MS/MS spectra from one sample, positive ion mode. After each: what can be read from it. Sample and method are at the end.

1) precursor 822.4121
197.0808/1.000 [C10H13O4+]
109.0284/0.991 [C6H5O2+]
127.0389/0.492 [C6H7O3+]
71.0494/0.241 [C4H7O+]
267.1224/0.214 [C14H19O5+]
169.0496/0.179 [C8H9O4+]
239.0914/0.094 [C12H15O5+]
81.0337/0.065 [C5H5O+]
198.0840/0.039
373.1858/0.034
97.0285/0.027
110.0317/0.024
447.3470/0.023
Assignment: Likely formula C38H60O18 ([M+NH4]+, ion C38H64NO18+). Confidence 0.97. tR 5.5 min.

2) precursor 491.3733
95.0856/1.000 [C7H11+]
81.0701/0.900 [C6H9+]
109.1012/0.605 [C8H13+]
93.0700/0.591 [C7H9+]
107.0856/0.561 [C8H11+]
121.1012/0.557
67.0546/0.555 [C5H7+]
355.2633/0.545
69.0702/0.485 [C5H9+]
135.1169/0.484 [C10H15+]
119.0855/0.428 [C9H11+]
133.1011/0.394 [C10H13+]
473.3640/0.389 [C30H49O4+ loss of H2O]
145.1013/0.383 [C11H13+]
159.1170/0.339 [C12H15+]
147.1170/0.328 [C11H15+]
83.0857/0.314 [C6H11+]
149.1327/0.307 [C11H17+]
Assignment: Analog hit: Panaxatriol | CC1(C)CCCC(C)(C2CCC3(C)C2C(O)CC2C4(C)CCC(O)C(C)(C)C4C(O)CC23C)O1 | [M+H-H2O]+ | delta +31.9898 | +O2. Ion formula C30H51O5+. Likely change: two more oxygens. Treat the relationship as a lead only. tR 5.5 min.

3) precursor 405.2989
151.0755/1.000 [C9H11O2+]
191.1067/0.202 [C12H15O2+]
121.0648/0.084 [C8H9O+]
205.1225/0.055 [C13H17O2+]
387.2884/0.054 [C25H39O3+ loss of H2O]
152.0787/0.042
95.0856/0.039
177.0910/0.036
405.2970/0.033 [C25H41O4+ precursor]
81.0701/0.025
150.0677/0.025
175.1118/0.024
109.1012/0.022
107.0855/0.020
93.0699/0.020
Assignment: The ion is C25H41O4+. Class: Prenol lipids. Confidence 1.00. tR 5.5 min.

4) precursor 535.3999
81.0700/1.000 [C6H9+]
95.0856/0.974 [C7H11+]
67.0546/0.591 [C5H7+]
109.1012/0.584 [C8H13+]
121.1012/0.537
107.0855/0.516 [C8H11+]
93.0700/0.506 [C7H9+]
69.0702/0.468 [C5H9+]
119.0855/0.444 [C9H11+]
133.1011/0.433 [C10H13+]
135.1169/0.389 [C10H15+]
145.1013/0.382 [C11H13+]
131.0854/0.375 [C10H11+]
499.3779/0.371 [C32H51O4+ loss of 2 H2O]
105.0700/0.363 [C8H9+]
147.1169/0.336 [C11H15+]
97.1013/0.333 [C7H13+]
161.1326/0.331 [C12H17+]
Assignment: Likely formula C32H54O6 ([M+H]+, ion C32H55O6+). Confidence 0.73. tR 5.6 min.
Ranked candidates for C32H54O6 [M+H]+: C=CC=CC(C)C1OC(=O)CCC=CC(C)C(O)CC(O)C=CC(C)C(O)C(C)CC(C)CCC(O)C1C 0.21; C=CC=CC(C)C(O)C(C)C1CCC(C)CC(C)C(O)C(C)C=CC(O)CC(O)C(C)C=CCCC(=O)O1 0.03; other 0.76

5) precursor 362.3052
121.0648/1.000 [C8H9O+]
138.0913/0.355 [C8H12NO+]
362.3055/0.202 [C23H40NO2+ precursor]
95.0856/0.036
57.0704/0.030
122.0681/0.029
81.0700/0.025
71.0858/0.022
93.0699/0.021
Assignment: The ion is C23H40NO2+. Confidence 1.00. tR 5.6 min.

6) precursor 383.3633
145.1336/1.000 [C7H17N2O+]
128.1070/0.493 [C7H14NO+]
86.0966/0.434 [C5H12N+]
383.3637/0.320 [C23H47N2O2+ precursor]
324.3258/0.053 [C21H42NO+ loss of C2H5NO]
72.0447/0.047 [C3H6NO+]
341.3527/0.046 [C21H45N2O+ loss of C2H2O]
72.0811/0.034
69.0702/0.024
57.0704/0.024
95.0856/0.020
Assignment: Likely formula C23H46N2O2 ([M+H]+, ion C23H47N2O2+). Confidence 0.99. tR 5.6 min.
Ranked candidates for C23H46N2O2 [M+H]+: CCCCCCCCCCCCCCCC(=O)NCCCCCNC(C)=O (in silico) 0.19; other 0.81

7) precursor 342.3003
72.0811/1.000 [C4H10N+]
118.0863/0.786 [C5H12NO2+]
86.0965/0.592 [C5H12N+]
282.2788/0.488 [C18H36NO+ loss of C2H4O2]
132.1019/0.403 [C6H14NO2+]
74.0603/0.145
57.0704/0.075 [C4H9+]
95.0856/0.070 [C7H11+]
86.0602/0.066 [C4H8NO+]
71.0859/0.059 [C5H11+]
81.0701/0.055 [C6H9+]
69.0703/0.052 [C5H9+]
55.0548/0.043 [C4H7+]
109.1013/0.039 [C8H13+]
83.0857/0.039 [C6H11+]
85.1013/0.037 [C6H13+]
324.2893/0.035
97.1013/0.033 [C7H13+]
Assignment: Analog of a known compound (CCCCCCCCCCCCCCCC(=O)NC(CCC)C(=O)O); mass difference -14.0157, -CH2. So [M+H]+ of C20H39NO3. Probably one CH2 fewer (demethylated form or lower homolog); the site is not known. The scaffold is a hypothesis. tR 5.6 min.

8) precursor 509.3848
81.0701/1.000 [C6H9+]
95.0856/0.906 [C7H11+]
109.1012/0.602 [C8H13+]
69.0702/0.564 [C5H9+]
93.0700/0.529 [C7H9+]
67.0546/0.521 [C5H7+]
83.0857/0.518 [C6H11+]
121.1012/0.510
107.0856/0.492 [C8H11+]
135.1168/0.454 [C10H15+]
119.0856/0.416 [C9H11+]
133.1011/0.408 [C10H13+]
473.3625/0.350 [C30H49O4+ loss of 2 H2O]
123.1168/0.319 [C9H15+]
105.0699/0.309 [C8H9+]
147.1169/0.292 [C11H15+]
131.0855/0.292 [C10H11+]
149.1326/0.288 [C11H17+]
Assignment: Likely formula C30H52O6 ([M+H]+, ion C30H53O6+). Confidence 0.95. tR 5.6 min.

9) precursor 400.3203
121.0648/1.000 [C8H9O+]
138.0914/0.312 [C8H12NO+]
400.3165/0.240 [C26H42NO2+ precursor]
95.0855/0.124 [C7H11+]
81.0700/0.105 [C6H9+]
109.1012/0.088 [C8H13+]
93.0699/0.067 [C7H9+]
135.1167/0.058 [C10H15+]
121.1010/0.058
67.0546/0.055 [C5H7+]
69.0703/0.055 [C5H9+]
107.0856/0.052 [C8H11+]
149.1326/0.048 [C11H17+]
147.1169/0.046 [C11H15+]
133.1011/0.043 [C10H13+]
161.1327/0.042 [C12H17+]
83.0856/0.041 [C6H11+]
284.2942/0.041 [C18H38NO+ loss of C8H4O]
Assignment: Likely formula C26H41NO2 ([M+H]+, ion C26H42NO2+). Class: Phenols. Confidence 0.75. tR 5.6 min.

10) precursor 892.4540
197.0809/1.000 [C10H13O4+]
109.0285/0.503 [C6H5O2+]
71.0495/0.361 [C4H7O+]
59.0609/0.318
167.0704/0.253 [C9H11O3+]
127.0391/0.250 [C6H7O3+]
169.0496/0.216 [C8H9O4+]
239.0917/0.214 [C12H15O5+]
267.1223/0.206 [C14H19O5+]
492.4052/0.206 [C30H54NO4+]
139.0754/0.112 [C8H11O2+]
97.0285/0.092 [C5H5O2+]
198.0841/0.085
207.0920/0.079
180.1020/0.073 [C10H14NO2+]
301.1532/0.069
299.1372/0.061
493.4099/0.059
Assignment: The ion is C42H70NO19+. Class: Organooxygen compounds. Confidence 0.98. tR 5.7 min.

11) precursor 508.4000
81.0701/1.000 [C6H9+]
95.0856/0.903 [C7H11+]
109.1012/0.611 [C8H13+]
69.0703/0.592 [C5H9+]
67.0546/0.566 [C5H7+]
93.0700/0.555 [C7H9+]
121.1012/0.518
107.0856/0.502 [C8H11+]
473.3627/0.499 [C30H49O4+ loss of H2O + NH3]
357.2793/0.495
135.1168/0.484 [C10H15+]
133.1012/0.362 [C10H13+]
119.0856/0.343 [C9H11+]
123.1168/0.333 [C9H15+]
161.1326/0.318 [C12H17+]
251.2006/0.314
149.1326/0.308 [C11H17+]
83.0857/0.307 [C6H11+]
Assignment: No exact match. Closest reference: alisol A 24-acetate, CC(=O)OC(C(O)CC(C)C1=C2CC(O)C3C4(C)CCC(=O)C(C)(C)C4CCC3(C)C2(C)CC1)C(C)(C)O ([M+NH4]+ 550.4102), shifted by -42.0106 (-C2H2O). Likely C30H50O5, observed as [M+NH4]+. Treat the relationship as a lead only. tR 5.7 min.

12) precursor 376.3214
121.0648/1.000 [C8H9O+]
138.0914/0.396 [C8H12NO+]
376.3217/0.198 [C24H42NO2+ precursor]
57.0704/0.036 [C4H9+]
122.0681/0.029
71.0859/0.029 [C5H11+]
95.0856/0.022 [C7H11+]
Assignment: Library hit: CCCCCCCCCCCCCCCC(=O)NCCc1ccc(O)cc1; C24H41NO2; [M+H]+. Branching and double-bond position are not determined by this spectrum. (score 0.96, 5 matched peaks). tR 5.7 min.

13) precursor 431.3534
413.3415/1.000 [C28H45O2+ loss of H2O]
151.0755/0.815
95.0856/0.433 [C7H11+]
81.0701/0.426 [C6H9+]
135.1168/0.417 [C10H15+]
339.2684/0.323
149.1326/0.320 [C11H17+]
109.1012/0.320 [C8H13+]
107.0856/0.319 [C8H11+]
147.1169/0.315 [C11H15+]
161.1326/0.315 [C12H17+]
215.1796/0.301 [C16H23+]
121.1012/0.300
119.0856/0.298 [C9H11+]
321.2577/0.278
133.1012/0.254 [C10H13+]
175.1480/0.225 [C13H19+]
191.1066/0.222
Assignment: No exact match. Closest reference: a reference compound, CCOC(=O)CCC(C)C1CCC2C3CCC4CC(O)CCC4(C)C3CC(O)C12C ([M+H-H2O]+ 403.3207), shifted by +28.0313 (+C2H4). That gives C28H47O3+. The link is tentative. tR 5.7 min.

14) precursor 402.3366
121.0648/1.000 [C8H9O+]
138.0914/0.344 [C8H12NO+]
402.3373/0.255 [C26H44NO2+ precursor]
95.0855/0.043 [C7H11+]
81.0700/0.033
69.0702/0.032
122.0682/0.029
93.0699/0.027
83.0857/0.023
109.1013/0.022
121.1007/0.022
Assignment: Likely formula C26H43NO2 ([M+H]+, ion C26H44NO2+). Class: Phenols. Confidence 0.94. tR 5.7 min.

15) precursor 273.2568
273.2574/1.000 [C20H33+ precursor]
149.1326/0.730 [C11H17+ loss of C9H16]
123.1169/0.627 [C9H15+ loss of C11H18]
109.1013/0.617 [C8H13+ loss of C12H20]
95.0856/0.599 [C7H11+ loss of C13H22]
81.0701/0.551 [C6H9+ loss of C14H24]
163.1484/0.551 [C12H19+ loss of C8H14]
107.0856/0.451 [C8H11+ loss of C12H22]
217.1954/0.419 [C16H25+ loss of C4H8]
121.1013/0.406
203.1798/0.377 [C15H23+ loss of C5H10]
135.1169/0.343 [C10H15+ loss of C10H18]
161.1328/0.323 [C12H17+ loss of C8H16]
69.0703/0.308 [C5H9+]
177.1638/0.297 [C13H21+ loss of C7H12]
189.1640/0.230 [C14H21+ loss of C6H12]
137.1327/0.224 [C10H17+ loss of C10H16]
147.1168/0.219 [C11H15+ loss of C9H18]
Assignment: The ion is C20H33+. Confidence 1.00. tR 5.7 min.

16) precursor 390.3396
121.0649/1.000 [C8H9O+]
390.3380/0.644 [C25H44NO2+ precursor]
138.0914/0.356 [C8H12NO+]
80.0498/0.106 [C5H6N+]
302.2838/0.074 [C21H36N+ loss of C4H8O2]
149.0234/0.037
57.0704/0.036
71.0859/0.035
93.0700/0.035
81.0702/0.034
109.1011/0.028
95.0856/0.028
122.0684/0.026
97.1012/0.021
145.1016/0.021
69.0702/0.020
309.2575/0.020
83.0857/0.020
Assignment: Likely formula C25H43NO2 ([M+H]+, ion C25H44NO2+). Class: Phenols. Confidence 0.95. tR 5.8 min.

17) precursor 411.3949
145.1336/1.000 [C7H17N2O+]
128.1070/0.479 [C7H14NO+]
86.0966/0.441 [C5H12N+]
411.3950/0.344 [C25H51N2O2+ precursor]
352.3576/0.049 [C23H46NO+ loss of C2H5NO]
72.0447/0.045 [C3H6NO+]
369.3843/0.043 [C23H49N2O+ loss of C2H2O]
69.0702/0.026
146.1372/0.026
394.3685/0.025
95.0856/0.022
Assignment: Likely formula C25H50N2O2 ([M+H]+, ion C25H51N2O2+). Confidence 0.99. tR 5.8 min.
Ranked candidates for C25H50N2O2 [M+H]+: CCCCCCCCCCCCCCCCCC(=O)NCCCCCNC(C)=O (in silico) 0.21; other 0.79

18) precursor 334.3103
334.3105/1.000 [C22H40NO+ precursor]
57.0704/0.120 [C4H9+]
81.0701/0.116 [C6H9+]
95.0856/0.112 [C7H11+]
67.0546/0.087 [C5H7+]
69.0703/0.065 [C5H9+]
109.1013/0.061 [C8H13+]
55.0548/0.048 [C4H7+]
83.0857/0.044 [C6H11+]
81.0337/0.035 [C5H5O+]
93.0700/0.033 [C7H9+]
121.1013/0.033
74.0967/0.030 [C4H12N+]
123.1169/0.029 [C9H15+]
97.1013/0.029 [C7H13+]
79.0545/0.025 [C6H7+]
107.0856/0.023 [C8H11+]
135.1168/0.021 [C10H15+ loss of C12H25NO]
Assignment: The ion is C22H40NO+. Class: Fatty Acyls. Confidence 1.00. tR 5.8 min.

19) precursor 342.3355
76.0760/1.000 [C3H10NO+]
58.0657/0.723 [C3H8N+]
342.3401/0.175 [C21H44NO2+ precursor]
324.3260/0.166 [C21H42NO+ loss of H2O]
57.0704/0.083 [C4H9+]
71.0858/0.082 [C5H11+]
74.0603/0.079
95.0855/0.070 [C7H11+]
81.0700/0.056 [C6H9+]
97.1014/0.053
83.0858/0.047 [C6H11+]
85.1013/0.045 [C6H13+]
109.1013/0.045 [C8H13+]
130.0652/0.033
325.3103/0.031 [C21H41O2+ loss of NH3]
62.0605/0.029
131.0693/0.029
69.0703/0.028 [C5H9+]
Assignment: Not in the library, but it fragments like Lauric isopropanolamide (CCCCCCCCCCCC(=O)NCC(C)O) offset by +84.0939 = +C6H12. So [M+H]+ of C21H43NO2. Suggests C6H12 more (longer chain). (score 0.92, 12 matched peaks). tR 5.8 min.

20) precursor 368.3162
368.3166/1.000 [C22H42NO3+ precursor]
60.0449/0.213 [C2H6NO+]
326.3056/0.184 [C20H40NO2+ loss of C2H2O]
95.0857/0.160 [C7H11+]
69.0703/0.154 [C5H9+]
81.0701/0.150 [C6H9+]
109.1013/0.141 [C8H13+]
83.0858/0.122 [C6H11+]
97.1014/0.120 [C7H13+]
86.0966/0.113 [C5H12N+]
263.2375/0.092 [C18H31O+ loss of C4H11NO2]
280.2628/0.078 [C18H34NO+ loss of C4H8O2]
123.1168/0.068 [C9H15+]
85.0762/0.067
55.0548/0.065 [C4H7+]
142.1594/0.063 [C9H20N+]
161.1328/0.060 [C12H17+]
67.0548/0.060 [C5H7+]
Assignment: The ion is C22H42NO3+. Confidence 0.98. tR 5.8 min.

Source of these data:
Source: Homo sapiens
MS platform: Q Exactive
Study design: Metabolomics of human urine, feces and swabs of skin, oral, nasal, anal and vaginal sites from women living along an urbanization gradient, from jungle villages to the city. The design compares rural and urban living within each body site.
This injection: material: feces; method: C18 positive ESI, Q Exactive; clinical group: healthy; extract: ethanol-water (9:1)
Title: Amerindians UrbanizationGradient
Accession: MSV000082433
